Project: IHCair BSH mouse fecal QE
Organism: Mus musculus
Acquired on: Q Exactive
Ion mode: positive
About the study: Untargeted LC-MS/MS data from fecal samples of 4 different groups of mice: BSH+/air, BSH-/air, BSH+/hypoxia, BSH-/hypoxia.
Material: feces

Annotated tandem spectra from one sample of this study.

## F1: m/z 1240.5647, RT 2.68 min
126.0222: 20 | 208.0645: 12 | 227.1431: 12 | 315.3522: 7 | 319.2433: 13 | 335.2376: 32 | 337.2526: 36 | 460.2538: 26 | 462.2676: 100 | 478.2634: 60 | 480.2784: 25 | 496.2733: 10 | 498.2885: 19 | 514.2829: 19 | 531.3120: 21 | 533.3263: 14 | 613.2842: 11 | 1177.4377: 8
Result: Unassigned.

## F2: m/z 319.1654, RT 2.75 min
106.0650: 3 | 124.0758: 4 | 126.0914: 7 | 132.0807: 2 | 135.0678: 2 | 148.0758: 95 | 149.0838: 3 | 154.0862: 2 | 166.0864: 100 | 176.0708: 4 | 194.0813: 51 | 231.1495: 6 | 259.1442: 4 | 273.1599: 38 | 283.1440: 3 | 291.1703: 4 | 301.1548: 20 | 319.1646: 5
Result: Likely formula C17H22N2O4 ([M+H]+, ion C17H23N2O4+).
Peak assignments: 124.0758 = C7H10NO+ (C10H13NO3 lost); 126.0914 = C7H12NO+ (C10H11NO3 lost); 148.0758 = C9H10NO+ (C8H13NO3 lost); 166.0864 = C9H12NO2+ (C8H11NO2 lost); 176.0708 = C10H10NO2+ (C7H13NO2 lost); 194.0813 = C10H12NO3+ (C7H11NO lost); 231.1495 = C14H19N2O+ (C3H4O3 lost); 259.1442 = C15H19N2O2+ (C2H4O2 lost); 273.1599 = C16H21N2O2+ (CH2O2 lost); 291.1703 = C16H23N2O3+ (CO lost); 301.1548 = C17H21N2O3+ (H2O lost); 319.1646 = C17H23N2O4+ precursor

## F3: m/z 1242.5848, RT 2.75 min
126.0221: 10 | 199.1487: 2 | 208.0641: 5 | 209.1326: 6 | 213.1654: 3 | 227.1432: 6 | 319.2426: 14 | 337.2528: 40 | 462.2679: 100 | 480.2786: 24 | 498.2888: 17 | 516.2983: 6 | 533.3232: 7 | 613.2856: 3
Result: Not annotated.

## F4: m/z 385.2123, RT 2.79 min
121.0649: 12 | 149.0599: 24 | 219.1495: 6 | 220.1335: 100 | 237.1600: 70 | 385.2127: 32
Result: Composition C22H29N2O4+; not identified further.
Peak assignments: 121.0649 = C8H9O+; 149.0599 = C9H9O2+; 219.1495 = C13H19N2O+ (C9H10O3 lost); 220.1335 = C13H18NO2+ (C9H11NO2 lost); 237.1600 = C13H21N2O2+ (C9H8O2 lost); 385.2127 = C22H29N2O4+ precursor

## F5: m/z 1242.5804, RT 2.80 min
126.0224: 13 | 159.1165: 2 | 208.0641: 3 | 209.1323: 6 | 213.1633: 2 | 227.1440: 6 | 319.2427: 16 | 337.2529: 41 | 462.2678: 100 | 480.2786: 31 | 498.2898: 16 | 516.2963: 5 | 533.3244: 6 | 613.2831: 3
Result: Unassigned.

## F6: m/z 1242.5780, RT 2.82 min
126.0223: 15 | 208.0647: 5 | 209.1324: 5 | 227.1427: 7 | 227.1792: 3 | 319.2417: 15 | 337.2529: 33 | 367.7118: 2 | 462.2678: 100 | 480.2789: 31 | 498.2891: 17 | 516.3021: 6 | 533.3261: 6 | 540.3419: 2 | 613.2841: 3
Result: Unknown.

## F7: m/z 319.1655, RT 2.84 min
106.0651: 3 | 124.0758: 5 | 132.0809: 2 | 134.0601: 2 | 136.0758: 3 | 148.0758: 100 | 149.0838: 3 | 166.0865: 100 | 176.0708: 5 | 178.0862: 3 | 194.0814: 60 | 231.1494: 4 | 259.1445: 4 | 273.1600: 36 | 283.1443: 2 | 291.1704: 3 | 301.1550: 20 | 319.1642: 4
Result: Likely formula C17H22N2O4 ([M+H]+, ion C17H23N2O4+).
Peak assignments: 124.0758 = C7H10NO+ (C10H13NO3 lost); 148.0758 = C9H10NO+ (C8H13NO3 lost); 166.0865 = C9H12NO2+ (C8H11NO2 lost); 176.0708 = C10H10NO2+ (C7H13NO2 lost); 194.0814 = C10H12NO3+ (C7H11NO lost); 273.1600 = C16H21N2O2+ (CH2O2 lost); 301.1550 = C17H21N2O3+ (H2O lost); 319.1642 = C17H23N2O4+ precursor

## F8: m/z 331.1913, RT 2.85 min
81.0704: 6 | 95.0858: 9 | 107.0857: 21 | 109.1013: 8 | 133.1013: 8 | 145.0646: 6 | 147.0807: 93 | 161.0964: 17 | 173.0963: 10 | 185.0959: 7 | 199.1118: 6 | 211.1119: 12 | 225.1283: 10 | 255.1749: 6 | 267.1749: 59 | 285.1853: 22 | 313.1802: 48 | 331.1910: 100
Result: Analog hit: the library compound | CC1(C(=O)O)CCCC2(C)C1CCC13CC(CCC21)C1(CO)OC31 | [M+H-H2O]+ | delta +13.9793 | +O -H2. That gives C20H27O4+. The scaffold is a hypothesis.
Peak assignments: 81.0704 = C6H9+; 95.0858 = C7H11+; 107.0857 = C8H11+; 109.1013 = C8H13+; 133.1013 = C10H13+ (C10H14O4 lost); 145.0646 = C10H9O+ (C10H18O3 lost); 147.0807 = C10H11O+ (C10H16O3 lost); 161.0964 = C11H13O+ (C9H14O3 lost); 173.0963 = C12H13O+ (C8H14O3 lost); 185.0959 = C13H13O+ (C7H14O3 lost); 199.1118 = C14H15O+ (C6H12O3 lost); 211.1119 = C15H15O+ (C5H12O3 lost); 225.1283 = C16H17O+ (C4H10O3 lost); 255.1749 = C18H23O+ (C2H4O3 lost); 267.1749 = C19H23O+ (CH2O2 + H2O lost); 285.1853 = C19H25O2+ (CH2O2 lost); 313.1802 = C20H25O3+ (H2O lost); 331.1910 = C20H27O4+ precursor

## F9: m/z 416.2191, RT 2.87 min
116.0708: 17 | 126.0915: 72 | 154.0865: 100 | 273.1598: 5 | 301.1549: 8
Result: Likely formula C22H29N3O5 ([M+H]+, ion C22H30N3O5+).
Peak assignments: 116.0708 = C5H10NO2+; 126.0915 = C7H12NO+; 154.0865 = C8H12NO2+; 273.1598 = C16H21N2O2+ (C6H9NO3 lost); 301.1549 = C17H21N2O3+ (C5H9NO2 lost)

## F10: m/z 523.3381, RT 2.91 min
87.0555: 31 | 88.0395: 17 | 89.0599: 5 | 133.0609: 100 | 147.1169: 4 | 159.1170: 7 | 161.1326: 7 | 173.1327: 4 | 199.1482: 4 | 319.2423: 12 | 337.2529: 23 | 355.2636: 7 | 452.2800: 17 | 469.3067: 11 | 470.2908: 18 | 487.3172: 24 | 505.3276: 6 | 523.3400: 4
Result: Likely formula C28H46N2O7 ([M+H]+, ion C28H47N2O7+). Class: Steroids and steroid derivatives.
Peak assignments: 87.0555 = C3H7N2O+; 88.0395 = C3H6NO2+; 133.0609 = C4H9N2O3+; 147.1169 = C11H15+; 159.1170 = C12H15+; 161.1326 = C12H17+; 173.1327 = C13H17+; 199.1482 = C15H19+; 355.2636 = C24H35O2+ (C4H12N2O5 lost); 452.2800 = C28H38NO4+ (H9NO3 lost); 469.3067 = C28H41N2O4+ (3 H2O lost); 470.2908 = C28H40NO5+ (2 H2O + NH3 lost); 487.3172 = C28H43N2O5+ (2 H2O lost); 505.3276 = C28H45N2O6+ (H2O lost); 523.3400 = C28H47N2O7+ precursor

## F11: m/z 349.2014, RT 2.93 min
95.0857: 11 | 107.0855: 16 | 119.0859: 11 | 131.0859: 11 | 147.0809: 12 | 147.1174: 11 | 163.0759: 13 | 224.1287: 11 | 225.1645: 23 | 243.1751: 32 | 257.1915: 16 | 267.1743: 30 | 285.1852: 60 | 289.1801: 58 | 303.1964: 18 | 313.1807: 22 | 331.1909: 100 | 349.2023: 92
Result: Composition C20H29O5+; not identified further.
Peak assignments: 95.0857 = C7H11+; 107.0855 = C8H11+; 119.0859 = C9H11+; 131.0859 = C10H11+; 147.0809 = C10H11O+; 147.1174 = C11H15+; 163.0759 = C10H11O2+ (C10H18O3 lost); 225.1645 = C17H21+ (C3H8O5 lost); 243.1751 = C17H23O+ (C3H6O4 lost); 257.1915 = C18H25O+ (C2H4O4 lost); 267.1743 = C19H23O+ (CH6O4 lost); 285.1852 = C19H25O2+ (CH2O2 + H2O lost); 289.1801 = C18H25O3+ (C2H4O2 lost); 303.1964 = C19H27O3+ (CH2O2 lost); 313.1807 = C20H25O3+ (2 H2O lost); 331.1909 = C20H27O4+ (H2O lost); 349.2023 = C20H29O5+ precursor

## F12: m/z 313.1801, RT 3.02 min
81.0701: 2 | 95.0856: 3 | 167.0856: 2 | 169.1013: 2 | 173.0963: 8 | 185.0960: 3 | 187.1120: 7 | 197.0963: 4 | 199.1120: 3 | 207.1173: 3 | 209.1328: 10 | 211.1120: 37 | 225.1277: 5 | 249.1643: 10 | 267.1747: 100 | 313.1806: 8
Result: Composition C20H25O3+; not identified further.
Peak assignments: 173.0963 = C12H13O+ (C8H12O2 lost); 187.1120 = C13H15O+ (C7H10O2 lost); 209.1328 = C16H17+ (C4H8O3 lost); 211.1120 = C15H15O+ (C5H10O2 lost); 225.1277 = C16H17O+ (C4H8O2 lost); 249.1643 = C19H21+ (CH2O2 + H2O lost); 267.1747 = C19H23O+ (CH2O2 lost); 313.1806 = C20H25O3+ precursor

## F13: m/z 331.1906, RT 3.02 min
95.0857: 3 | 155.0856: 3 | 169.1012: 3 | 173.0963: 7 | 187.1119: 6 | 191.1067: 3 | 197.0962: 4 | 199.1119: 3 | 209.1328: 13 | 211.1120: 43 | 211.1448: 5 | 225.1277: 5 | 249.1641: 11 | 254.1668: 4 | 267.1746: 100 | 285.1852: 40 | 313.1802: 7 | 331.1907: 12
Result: Composition C20H27O4+; not identified further. Class: Prenol lipids.
Peak assignments: 173.0963 = C12H13O+ (C8H14O3 lost); 187.1119 = C13H15O+ (C7H12O3 lost); 197.0962 = C14H13O+ (C6H14O3 lost); 209.1328 = C16H17+ (C4H10O4 lost); 211.1120 = C15H15O+ (C5H12O3 lost); 225.1277 = C16H17O+ (C4H10O3 lost); 249.1641 = C19H21+ (CH6O4 lost); 267.1746 = C19H23O+ (CH2O2 + H2O lost); 285.1852 = C19H25O2+ (CH2O2 lost); 313.1802 = C20H25O3+ (H2O lost); 331.1907 = C20H27O4+ precursor

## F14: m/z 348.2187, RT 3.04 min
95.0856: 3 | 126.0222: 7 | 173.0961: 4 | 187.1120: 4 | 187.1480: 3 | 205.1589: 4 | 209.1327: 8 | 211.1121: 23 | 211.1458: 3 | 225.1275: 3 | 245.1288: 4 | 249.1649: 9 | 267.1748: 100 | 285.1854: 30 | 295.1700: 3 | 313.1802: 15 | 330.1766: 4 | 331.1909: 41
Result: Likely formula C20H26O4 ([M+NH4]+, ion C20H30NO4+).
Peak assignments: 249.1649 = C19H21+ (CH9NO4 lost); 267.1748 = C19H23O+ (CH7NO3 lost); 285.1854 = C19H25O2+ (CH5NO2 lost); 313.1802 = C20H25O3+ (H2O + NH3 lost); 331.1909 = C20H27O4+ (NH3 lost)
Possible structures for C20H26O4 [M+NH4]+ (probability): C=C(CO)c1ccc2c(c1)C(O)CC1C(C)(C(=O)O)CCCC21C: 0.07; 15-Hydroxy-7-oxodehydroabietic acid, CC(C)(O)c1ccc2c(c1)C(=O)CC1C(C)(C(=O)O)CCCC21C: 0.03; other: 0.90

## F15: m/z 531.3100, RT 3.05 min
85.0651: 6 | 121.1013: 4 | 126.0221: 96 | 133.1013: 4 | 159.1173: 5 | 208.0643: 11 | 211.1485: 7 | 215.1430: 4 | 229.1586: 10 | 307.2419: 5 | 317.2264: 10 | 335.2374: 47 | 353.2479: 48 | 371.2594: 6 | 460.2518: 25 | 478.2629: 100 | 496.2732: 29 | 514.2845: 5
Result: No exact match. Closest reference: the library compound, CC(CCC(=O)O)C1CCC2C3C(O)CC4CC(NCCS(=O)(=O)O)CCC4(C)C3CCC12C ([M+NH4]+ 517.3306), shifted by +13.9793 (+O -H2). So [M+NH4]+ of C26H43NO7S. The scaffold is a hypothesis.
Peak assignments: 121.1013 = C9H13+; 126.0221 = C2H8NO3S+; 133.1013 = C10H13+; 159.1173 = C12H15+; 211.1485 = C16H19+; 215.1430 = C15H19O+; 229.1586 = C16H21O+; 371.2594 = C24H35O3+ (C2H12N2O4S lost); 460.2518 = C26H38NO4S+ (H9NO3 lost); 478.2629 = C26H40NO5S+ (2 H2O + NH3 lost); 496.2732 = C26H42NO6S+ (H2O + NH3 lost); 514.2845 = C26H44NO7S+ (NH3 lost)

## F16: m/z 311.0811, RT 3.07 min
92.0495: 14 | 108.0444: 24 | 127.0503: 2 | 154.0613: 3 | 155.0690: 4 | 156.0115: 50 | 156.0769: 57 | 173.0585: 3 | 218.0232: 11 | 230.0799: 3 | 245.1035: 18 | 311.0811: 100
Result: Neutral formula C12H14N4O4S ([M+H]+); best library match Sulfadimethoxine, SMILES n1c(NS(=O)(=O)c2ccc(N)cc2)cc(OC)nc1OC.
Peak assignments: 92.0495 = C6H6N+ (*c1ccc(N)cc1); 108.0444 = C6H6NO+; 127.0503 = C5H7N2O2+ (C7H8N2O2S lost); 154.0613 = C6H8N3O2+ (*Nc1cc(OC)nc(OC)n1); 156.0115 = C6H6NO2S+ (*S(=O)(=O)c1ccc(N)cc1); 156.0769 = C6H10N3O2+ (*Nc1cc(OC)nc(OC)n1); 218.0232 = C6H8N3O4S+ (*S(=O)(=O)Nc1cc(OC)nc(OC)n1); 245.1035 = C12H13N4O2+ (H2O2S lost); 311.0811 = C12H15N4O4S+ precursor

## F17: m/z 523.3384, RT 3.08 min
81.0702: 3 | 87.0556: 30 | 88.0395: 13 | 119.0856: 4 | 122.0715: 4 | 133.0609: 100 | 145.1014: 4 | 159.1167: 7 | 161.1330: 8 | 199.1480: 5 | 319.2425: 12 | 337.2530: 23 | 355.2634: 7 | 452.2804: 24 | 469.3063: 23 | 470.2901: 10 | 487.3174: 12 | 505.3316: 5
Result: Likely formula C28H46N2O7 ([M+H]+, ion C28H47N2O7+). Class: Steroids and steroid derivatives.
Peak assignments: 87.0556 = C3H7N2O+; 88.0395 = C3H6NO2+; 133.0609 = C4H9N2O3+; 159.1167 = C12H15+; 161.1330 = C12H17+; 199.1480 = C15H19+; 355.2634 = C24H35O2+ (C4H12N2O5 lost); 452.2804 = C28H38NO4+ (H9NO3 lost); 469.3063 = C28H41N2O4+ (3 H2O lost); 470.2901 = C28H40NO5+ (2 H2O + NH3 lost); 487.3174 = C28H43N2O5+ (2 H2O lost)

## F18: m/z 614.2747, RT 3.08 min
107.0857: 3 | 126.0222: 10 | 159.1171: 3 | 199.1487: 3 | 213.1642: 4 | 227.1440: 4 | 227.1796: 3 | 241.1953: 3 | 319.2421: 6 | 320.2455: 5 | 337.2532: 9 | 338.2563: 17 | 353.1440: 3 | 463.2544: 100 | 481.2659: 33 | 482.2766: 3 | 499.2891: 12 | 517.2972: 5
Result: Not annotated.

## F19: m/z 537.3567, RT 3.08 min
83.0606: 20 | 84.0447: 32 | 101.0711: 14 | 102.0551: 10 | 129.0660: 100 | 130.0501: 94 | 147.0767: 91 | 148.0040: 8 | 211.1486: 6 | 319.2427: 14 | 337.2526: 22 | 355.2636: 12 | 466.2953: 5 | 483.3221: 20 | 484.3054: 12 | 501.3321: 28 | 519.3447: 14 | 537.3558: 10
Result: Likely formula C29H48N2O7 ([M+H]+, ion C29H49N2O7+). Class: Steroids and steroid derivatives.
Peak assignments: 83.0606 = C4H7N2+; 84.0447 = C4H6NO+; 101.0711 = C4H9N2O+; 102.0551 = C4H8NO2+; 129.0660 = C5H9N2O2+; 130.0501 = C5H8NO3+; 147.0767 = C5H11N2O3+; 211.1486 = C16H19+; 355.2636 = C24H35O2+ (C5H14N2O5 lost); 466.2953 = C29H40NO4+ (H9NO3 lost); 483.3221 = C29H43N2O4+ (3 H2O lost); 484.3054 = C29H42NO5+ (2 H2O + NH3 lost); 501.3321 = C29H45N2O5+ (2 H2O lost); 519.3447 = C29H47N2O6+ (H2O lost); 537.3558 = C29H49N2O7+ precursor

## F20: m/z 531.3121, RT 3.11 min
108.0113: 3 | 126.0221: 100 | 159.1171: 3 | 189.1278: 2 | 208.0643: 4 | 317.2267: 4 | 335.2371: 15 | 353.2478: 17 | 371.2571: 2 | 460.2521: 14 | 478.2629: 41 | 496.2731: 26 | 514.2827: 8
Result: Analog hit: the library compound | CC(CCC(=O)O)C1CCC2C3C(O)CC4CC(NCCS(=O)(=O)O)CCC4(C)C3CCC12C | [M+NH4]+ | delta +13.9793 | +O -H2. That gives C26H43NO7S ([M+NH4]+). Most simply CH2 oxidized to a carbonyl, position undetermined. The scaffold is a hypothesis.
Peak assignments: 108.0113 = C2H6NO2S+; 126.0221 = C2H8NO3S+; 159.1171 = C12H15+; 189.1278 = C13H17O+; 371.2571 = C24H35O3+ (C2H12N2O4S lost); 460.2521 = C26H38NO4S+ (H9NO3 lost); 478.2629 = C26H40NO5S+ (2 H2O + NH3 lost); 496.2731 = C26H42NO6S+ (H2O + NH3 lost); 514.2827 = C26H44NO7S+ (NH3 lost)

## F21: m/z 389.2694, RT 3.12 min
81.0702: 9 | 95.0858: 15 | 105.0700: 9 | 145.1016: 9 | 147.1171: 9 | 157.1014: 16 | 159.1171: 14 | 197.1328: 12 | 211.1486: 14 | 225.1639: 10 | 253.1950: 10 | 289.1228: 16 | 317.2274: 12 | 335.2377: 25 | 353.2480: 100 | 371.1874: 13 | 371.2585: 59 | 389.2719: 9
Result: Composition C24H37O4+; not identified further. Class: Steroids and steroid derivatives.
Peak assignments: 81.0702 = C6H9+; 95.0858 = C7H11+; 105.0700 = C8H9+; 145.1016 = C11H13+; 147.1171 = C11H15+; 157.1014 = C12H13+; 159.1171 = C12H15+; 197.1328 = C15H17+ (C9H20O4 lost); 211.1486 = C16H19+ (C8H18O4 lost); 225.1639 = C17H21+ (C7H16O4 lost); 253.1950 = C19H25+ (C5H12O4 lost); 317.2274 = C24H29+ (H8O4 lost); 335.2377 = C24H31O+ (3 H2O lost); 353.2480 = C24H33O2+ (2 H2O lost); 371.2585 = C24H35O3+ (H2O lost); 389.2719 = C24H37O4+ precursor

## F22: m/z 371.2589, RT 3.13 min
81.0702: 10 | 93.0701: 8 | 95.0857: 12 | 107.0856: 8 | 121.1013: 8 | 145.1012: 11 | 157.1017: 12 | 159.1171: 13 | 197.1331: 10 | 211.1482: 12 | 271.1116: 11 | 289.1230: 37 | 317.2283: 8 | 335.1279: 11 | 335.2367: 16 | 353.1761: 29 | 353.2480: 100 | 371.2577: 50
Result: Likely formula C24H38O5 ([M+H-2H2O]+, ion C24H35O3+). Class: Steroids and steroid derivatives.
Peak assignments: 81.0702 = C6H9+; 93.0701 = C7H9+; 95.0857 = C7H11+; 107.0856 = C8H11+; 121.1013 = C9H13+; 145.1012 = C11H13+; 157.1017 = C12H13+; 159.1171 = C12H15+; 197.1331 = C15H17+ (C9H18O3 lost); 211.1482 = C16H19+ (C8H16O3 lost); 317.2283 = C24H29+ (3 H2O lost); 335.2367 = C24H31O+ (2 H2O lost); 353.2480 = C24H33O2+ (H2O lost); 371.2577 = C24H35O3+ precursor
Possible structures for C24H38O5 [M+H-2H2O]+ (probability): CC(CCC(=O)O)C1CCC2C3C(=CC(O)C12C)C1(C)CCC(O)CC1CC3O: 0.24; other: 0.76

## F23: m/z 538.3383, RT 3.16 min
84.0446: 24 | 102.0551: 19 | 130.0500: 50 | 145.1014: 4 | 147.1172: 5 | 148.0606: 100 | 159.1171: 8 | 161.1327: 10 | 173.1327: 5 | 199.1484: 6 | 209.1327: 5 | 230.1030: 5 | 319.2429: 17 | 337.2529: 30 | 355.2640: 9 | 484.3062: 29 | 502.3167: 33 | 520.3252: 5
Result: Likely formula C29H47NO8 ([M+H]+, ion C29H48NO8+). Class: Steroids and steroid derivatives.
Peak assignments: 84.0446 = C4H6NO+; 102.0551 = C4H8NO2+; 130.0500 = C5H8NO3+; 145.1014 = C11H13+; 147.1172 = C11H15+; 148.0606 = C5H10NO4+; 159.1171 = C12H15+; 161.1327 = C12H17+; 173.1327 = C13H17+; 199.1484 = C15H19+; 209.1327 = C16H17+; 230.1030 = C10H16NO5+; 355.2640 = C24H35O2+ (C5H13NO6 lost); 484.3062 = C29H42NO5+ (3 H2O lost); 502.3167 = C29H44NO6+ (2 H2O lost); 520.3252 = C29H46NO7+ (H2O lost)

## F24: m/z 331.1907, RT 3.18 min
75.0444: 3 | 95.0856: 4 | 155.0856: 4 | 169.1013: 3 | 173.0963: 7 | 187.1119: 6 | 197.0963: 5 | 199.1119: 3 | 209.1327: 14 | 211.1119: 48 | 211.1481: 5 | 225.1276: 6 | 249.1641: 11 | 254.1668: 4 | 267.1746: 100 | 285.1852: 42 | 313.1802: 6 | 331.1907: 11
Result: Composition C20H27O4+; not identified further.
Peak assignments: 173.0963 = C12H13O+ (C8H14O3 lost); 187.1119 = C13H15O+ (C7H12O3 lost); 197.0963 = C14H13O+ (C6H14O3 lost); 209.1327 = C16H17+ (C4H10O4 lost); 211.1119 = C15H15O+ (C5H12O3 lost); 211.1481 = C16H19+ (C4H8O4 lost); 225.1276 = C16H17O+ (C4H10O3 lost); 249.1641 = C19H21+ (CH6O4 lost); 267.1746 = C19H23O+ (CH2O2 + H2O lost); 285.1852 = C19H25O2+ (CH2O2 lost); 313.1802 = C20H25O3+ (H2O lost); 331.1907 = C20H27O4+ precursor

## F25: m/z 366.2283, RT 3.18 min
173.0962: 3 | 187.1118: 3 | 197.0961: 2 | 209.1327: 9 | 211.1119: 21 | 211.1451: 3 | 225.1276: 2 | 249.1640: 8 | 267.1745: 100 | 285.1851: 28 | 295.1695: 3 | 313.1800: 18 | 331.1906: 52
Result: Likely formula C20H28O5 ([M+NH4]+, ion C20H32NO5+). Class: Prenol lipids.
Peak assignments: 249.1640 = C19H21+ (CH11NO5 lost); 267.1745 = C19H23O+ (CH9NO4 lost); 285.1851 = C19H25O2+ (CH7NO3 lost); 313.1800 = C20H25O3+ (2 H2O + NH3 lost); 331.1906 = C20H27O4+ (H2O + NH3 lost)

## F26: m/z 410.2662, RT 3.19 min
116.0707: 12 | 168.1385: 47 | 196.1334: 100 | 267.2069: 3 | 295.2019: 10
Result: Likely formula C21H35N3O5 ([M+H]+, ion C21H36N3O5+).
Peak assignments: 116.0707 = C5H10NO2+; 168.1385 = C10H18NO+; 196.1334 = C11H18NO2+; 295.2019 = C16H27N2O3+ (C5H9NO2 lost)

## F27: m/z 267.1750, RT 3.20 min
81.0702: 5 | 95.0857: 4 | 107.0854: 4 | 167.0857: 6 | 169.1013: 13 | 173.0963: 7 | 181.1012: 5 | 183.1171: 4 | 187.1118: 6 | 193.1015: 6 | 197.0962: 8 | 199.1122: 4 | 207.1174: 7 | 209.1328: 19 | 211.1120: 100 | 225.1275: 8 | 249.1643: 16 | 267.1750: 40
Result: Composition C19H23O+; not identified further.
Peak assignments: 81.0702 = C6H9+ (C13H14O lost); 95.0857 = C7H11+ (C12H12O lost); 107.0854 = C8H11+ (C11H12O lost); 167.0857 = C13H11+ (C6H12O lost); 169.1013 = C13H13+ (C6H10O lost); 173.0963 = C12H13O+ (C7H10 lost); 181.1012 = C14H13+ (C5H10O lost); 183.1171 = C14H15+ (C5H8O lost); 187.1118 = C13H15O+ (C6H8 lost); 193.1015 = C15H13+ (C4H10O lost); 197.0962 = C14H13O+ (C5H10 lost); 199.1122 = C14H15O+ (C5H8 lost); 207.1174 = C16H15+ (C3H8O lost); 209.1328 = C16H17+ (C3H6O lost); 211.1120 = C15H15O+ (C4H8 lost); 225.1275 = C16H17O+ (C3H6 lost); 249.1643 = C19H21+ (H2O lost); 267.1750 = C19H23O+ precursor

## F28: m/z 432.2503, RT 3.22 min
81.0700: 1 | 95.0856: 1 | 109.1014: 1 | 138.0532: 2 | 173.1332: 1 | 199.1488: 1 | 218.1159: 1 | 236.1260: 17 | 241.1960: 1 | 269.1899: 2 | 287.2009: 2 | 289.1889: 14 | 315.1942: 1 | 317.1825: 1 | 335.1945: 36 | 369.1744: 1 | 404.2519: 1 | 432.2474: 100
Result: Unassigned.

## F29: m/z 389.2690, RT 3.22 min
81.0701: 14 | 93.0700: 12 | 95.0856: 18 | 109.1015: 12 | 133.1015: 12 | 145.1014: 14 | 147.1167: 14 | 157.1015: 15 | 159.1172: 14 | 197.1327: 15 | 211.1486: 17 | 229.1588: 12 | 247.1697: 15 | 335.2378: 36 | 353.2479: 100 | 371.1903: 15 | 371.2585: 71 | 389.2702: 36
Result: Composition C24H37O4+; not identified further. Class: Steroids and steroid derivatives.
Peak assignments: 81.0701 = C6H9+; 93.0700 = C7H9+; 95.0856 = C7H11+; 109.1015 = C8H13+; 133.1015 = C10H13+; 145.1014 = C11H13+; 147.1167 = C11H15+; 157.1015 = C12H13+; 159.1172 = C12H15+; 197.1327 = C15H17+ (C9H20O4 lost); 211.1486 = C16H19+ (C8H18O4 lost); 229.1588 = C16H21O+ (C8H16O3 lost); 247.1697 = C16H23O2+ (C8H14O2 lost); 335.2378 = C24H31O+ (3 H2O lost); 353.2479 = C24H33O2+ (2 H2O lost); 371.2585 = C24H35O3+ (H2O lost); 389.2702 = C24H37O4+ precursor
